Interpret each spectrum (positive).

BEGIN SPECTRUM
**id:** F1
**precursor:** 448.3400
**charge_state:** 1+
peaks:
109.1006 Th / 29 <C8H13+>
139.0747 Th / 19 <C8H11O2+>
151.1478 Th / 19 <C11H19+>
164.1062 Th / 69 <C10H14NO+>
195.1370 Th / 100 <C12H19O2+>
226.1795 Th / 28 <C13H24NO2+>
238.1790 Th / 21 <C14H24NO2+>
374.2674 Th / 18 <C23H36NO3+>
430.3284 Th / 45 <C27H44NO3+>
448.3467 Th / 44
END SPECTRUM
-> Composition C27H46NO4+; not identified further. Estimated probability 0.96. Elutes at 642 s.

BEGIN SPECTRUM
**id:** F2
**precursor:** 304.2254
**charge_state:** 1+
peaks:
80.0493 Th / 15 <C5H6N+>
86.0597 Th / 1
91.0538 Th / 4 <C7H7+>
98.0596 Th / 100 <C5H8NO+>
163.1114 Th / 5 <C11H15O+>
219.1736 Th / 58 <C15H23O+>
222.1474 Th / 2
248.1629 Th / 8 <C15H22NO2+>
262.2153 Th / 1
304.2277 Th / 25 <precursor>
END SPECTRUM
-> Composition C19H30NO2+; not identified further. Estimated probability 0.96. Elutes at 641 s.

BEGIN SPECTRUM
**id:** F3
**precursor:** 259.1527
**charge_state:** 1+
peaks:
111.0072 Th / 3
129.0176 Th / 100 <C5H5O4+>
185.0801 Th / 13 <C9H13O4+>
END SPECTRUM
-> C13H23O5+; most likely C13H22O5 as [M+H]+. No structure assigned. Estimated probability 0.96. Elutes at 632 s.
Candidates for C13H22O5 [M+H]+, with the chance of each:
- 13% bis(2-methylpropyl) 3-oxopentanedioate, CC(C)COC(=O)CC(=O)CC(=O)OCC(C)C
- 8% dibutyl 3-oxopentanedioate, CCCCOC(=O)CC(=O)CC(=O)OCCCC
- 6% dibutyl 2-acetylpropanedioate, CCCCOC(=O)C(C(C)=O)C(=O)OCCCC
- 5% bis(2-methylpropyl) 2-acetylpropanedioate, CC(=O)C(C(=O)OCC(C)C)C(=O)OCC(C)C
- 68% not listed

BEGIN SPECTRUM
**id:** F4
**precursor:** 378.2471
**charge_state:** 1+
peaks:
111.0069 Th / 3 <C5H3O3+>
129.0176 Th / 100 <C5H5O4+>
139.0018 Th / 3
157.0125 Th / 8 <C6H5O5+>
185.0799 Th / 80 <C9H13O4+>
213.0747 Th / 1
259.1525 Th / 17 <C13H23O5+>
305.1717 Th / 2
END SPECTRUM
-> Neutral formula C18H32O7 ([M+NH4]+); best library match Tributyl citrate, SMILES CCCCOC(=O)CC(O)(CC(=O)OCCCC)C(=O)OCCCC. Elutes at 633 s.

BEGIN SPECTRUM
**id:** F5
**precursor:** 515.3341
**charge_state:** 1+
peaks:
283.1314 Th / 7 <C18H19O3+>
297.1835 Th / 9 <C20H25O2+>
313.1784 Th / 17 <C20H25O3+>
339.1939 Th / 10 <C22H27O3+>
355.1901 Th / 7 <C22H27O4+>
385.1994 Th / 19 <C23H29O5+>
395.2571 Th / 7 <C26H35O3+>
411.2515 Th / 100 <C26H35O4+>
441.2616 Th / 19 <C27H37O5+>
497.3241 Th / 6 <C31H45O5+>
END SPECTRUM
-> Composition C31H47O6+; not identified further. Estimated probability 0.90. Elutes at 651 s.

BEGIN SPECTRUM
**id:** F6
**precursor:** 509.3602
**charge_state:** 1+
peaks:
183.0798 Th / 4 <C13H11O+>
225.0905 Th / 10 <C15H13O2+>
233.1528 Th / 7 <C15H21O2+>
267.1371 Th / 3 <C18H19O2+>
309.1476 Th / 4 <C20H21O3+>
365.2095 Th / 9 <C24H29O3+>
405.2424 Th / 4
421.2719 Th / 51 <C28H37O3+>
453.2979 Th / 28 <C29H41O4+>
509.3607 Th / 100 <precursor>
END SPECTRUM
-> Precursor ion composition C33H49O4+; no structure assigned. Elutes at 635 s.

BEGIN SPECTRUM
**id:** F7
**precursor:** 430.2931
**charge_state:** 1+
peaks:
86.0961 Th / 22 <C5H12N+>
96.0804 Th / 12 <C6H10N+>
173.0591 Th / 4 <C11H9O2+>
205.0850 Th / 7 <C12H13O3+>
241.1213 Th / 5 <C16H17O2+>
273.1473 Th / 5 <C17H21O3+>
356.2209 Th / 7 <C22H30NO3+>
380.2571 Th / 5 <C25H34NO2+>
412.2828 Th / 38 <C26H38NO3+>
430.2929 Th / 100 <precursor>
END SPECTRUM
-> Composition C26H40NO4+; not identified further. Estimated probability 0.99. Elutes at 643 s.

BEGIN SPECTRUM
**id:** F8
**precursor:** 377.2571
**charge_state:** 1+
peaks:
85.0645 Th / 7 <C5H9O+>
89.0595 Th / 6
95.0852 Th / 4 <C7H11+>
180.0799 Th / 40 <C13H10N+>
205.0879 Th / 6
206.0955 Th / 21 <C15H12N+>
210.1844 Th / 30 <C13H24NO+>
332.2337 Th / 5
360.2305 Th / 100 <C25H30NO+>
377.2604 Th / 17 <precursor>
END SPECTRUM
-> Best ion formula, uncertain: C25H33N2O+. Estimated probability 0.51. Elutes at 649 s.

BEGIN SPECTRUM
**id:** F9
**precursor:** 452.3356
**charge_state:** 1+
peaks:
105.0694 Th / 8 <C8H9+>
109.1008 Th / 9 <C8H13+>
137.0957 Th / 8 <C9H13O+>
139.0744 Th / 8 <C8H11O2+>
149.1317 Th / 5 <C11H17+>
151.1476 Th / 9 <C11H19+>
193.1579 Th / 9 <C13H21O+>
195.1370 Th / 100 <C12H19O2+>
255.1583 Th / 34 <C14H23O4+>
452.3407 Th / 15
END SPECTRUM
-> Best ion formula, uncertain: C26H46NO5+. Estimated probability 0.83. Elutes at 627 s.

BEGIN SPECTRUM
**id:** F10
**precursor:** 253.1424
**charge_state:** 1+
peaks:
83.0854 Th / 6 <C6H11+>
95.0851 Th / 6 <C7H11+>
109.1006 Th / 4 <C8H13+>
115.0385 Th / 6 <C5H7O3+>
121.1007 Th / 4
137.0591 Th / 12 <C8H9O2+>
165.0536 Th / 9 <C9H9O3+>
193.1214 Th / 100 <C12H17O2+>
221.1164 Th / 100 <C13H17O3+>
253.1412 Th / 20 <precursor>
END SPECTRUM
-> C14H21O4+; most likely C14H20O4 as [M+H]+. No structure assigned. Estimated probability 0.98. Elutes at 629 s.
Candidates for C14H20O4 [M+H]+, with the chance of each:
- 9% COC(=O)CCC(=O)C1=C(C)C(=O)CCC1(C)C (in silico)
- 7% COC(=O)C1(C)CC2C(=O)CC1(C)C(=O)C2(C)C
- 84% not listed

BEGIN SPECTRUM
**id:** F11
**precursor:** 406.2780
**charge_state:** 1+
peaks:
105.0695 Th / 46 <C8H9+>
129.0176 Th / 96 <C5H5O4+>
139.0017 Th / 2
157.0128 Th / 8 <C6H5O5+>
185.0802 Th / 100 <C9H13O4+>
198.0572 Th / 4
228.7478 Th / 2
259.1530 Th / 36 <C13H23O5+>
302.1191 Th / 16
361.2197 Th / 2
END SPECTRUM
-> C20H40NO7+; most likely C20H36O7 as [M+NH4]+. No structure assigned. Likely class: Carboxylic acids and derivatives. Estimated probability 0.97. Elutes at 632 s.
Candidates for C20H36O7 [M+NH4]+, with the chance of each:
- 28% CCCCCCOC(=O)C(O)(CC(=O)OCCCC)CC(=O)OCCCC
- 15% CCCCCCOC(=O)CC(O)(CC(=O)OCCCC)C(=O)OCCCC (in silico)
- 4% tributyl 2-ethoxypropane-1,2,3-tricarboxylate, CCCCOC(=O)CC(CC(=O)OCCCC)(OCC)C(=O)OCCCC
- 53% not listed

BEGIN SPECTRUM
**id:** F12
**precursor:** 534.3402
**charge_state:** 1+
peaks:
95.0852 Th / 19 <C7H11+>
109.1007 Th / 50 <C8H13+>
125.0955 Th / 14 <C8H13O+>
139.0748 Th / 28 <C8H11O2+>
149.1319 Th / 36 <C11H17+>
151.1474 Th / 24 <C11H19+>
167.1423 Th / 24 <C11H19O+>
195.1371 Th / 100 <C12H19O2+>
305.1724 Th / 14 <C18H25O4+>
517.3133 Th / 34 <C30H45O7+>
END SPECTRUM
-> Best ion formula, uncertain: C30H48NO7+. Estimated probability 0.86. Elutes at 655 s.

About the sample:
Mass spectrometer: Q Exactive
Study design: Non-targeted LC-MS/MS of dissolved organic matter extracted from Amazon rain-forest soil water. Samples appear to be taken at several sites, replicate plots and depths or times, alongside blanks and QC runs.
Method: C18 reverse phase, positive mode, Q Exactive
Run type: blank
Title: Soil DOM
Tags: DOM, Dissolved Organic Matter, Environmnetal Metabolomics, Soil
